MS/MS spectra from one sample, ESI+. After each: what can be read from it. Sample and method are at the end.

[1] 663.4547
high (above 20% of base peak): m/z 439.1986 495.2631 496.2704 551.3260 [C34H48O4P+] 552.3283 607.3931 [C38H56O4P+ (loss of C4H8)]
mid (5-20%): m/z 440.2018 608.3914 663.4540 [C42H64O4P+ (precursor)]
low (below 5%): m/z 383.1350 609.3998
Result: C42H63O4P, seen as [M+H]+. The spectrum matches Tris(2,4-di-tert-butylphenyl)phosphate, P(=O)(Oc1ccc(C(C)(C)C)cc1C(C)(C)C)(Oc1ccc(C(C)(C)C)cc1C(C)(C)C)Oc1ccc(C(C)(C)C)cc1C(C)(C)C (MSI level 2). (Organic acids and derivatives > Organic phosphoric acids and derivatives). It comes off at 8.5 min.

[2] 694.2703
high (above 20% of base peak): m/z 213.1065 [C15H14F+] 226.1020 [C15H13FN+] 249.0722 253.0788 277.0695 313.1401 346.0948 364.1054 423.1463 433.1292 451.1413 676.2589 [C34H40F2NO11+ (loss of H2O)] 677.2629
mid (5-20%): m/z 452.1474
Result: Ion C34H42F2NO12+; neutral C34H41F2NO12, RDBE 14; structure open. It comes off at 2.9 min.

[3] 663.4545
high (above 20% of base peak): m/z 439.1980 495.2634 [C30H40O4P+] 496.2692 551.3284 [C34H48O4P+] 552.3287 607.3917 [C38H56O4P+ (loss of C4H8)]
mid (5-20%): m/z 440.1983 497.2615 608.3955 609.3970 661.4950 663.4583 [C42H64O4P+ (precursor)]
low (below 5%): m/z 365.0974
Result: [M+H]+, C42H63O4P, CC(C)(C)c1ccc(OP(=O)(Oc2ccc(C(C)(C)C)cc2C(C)(C)C)Oc2ccc(C(C)(C)C)cc2C(C)(C)C)c(C(C)(C)C)c1, Tris(2,4-di-tert-butylphenyl)phosphate [level 2] A positional isomer or stereoisomer could give the same spectrum. Belongs to Organic acids and derivatives > Organic phosphoric acids and derivatives. It comes off at 8.5 min.

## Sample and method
Sample origin: Amycolatopsis sp. AA4
Mass spectrometer: impact HD
Run details: extract: 50% methanol in water; medium: ISP2 agar; genome: CP024894; method: C18 reversed phase, positive ESI, Q-TOF (impact HD); strain: AA4; time: 4 days
Project: Amycolatopsis sp AA4 - small dataset
Tags: Amycolatopsis, Actinobacteria
MassIVE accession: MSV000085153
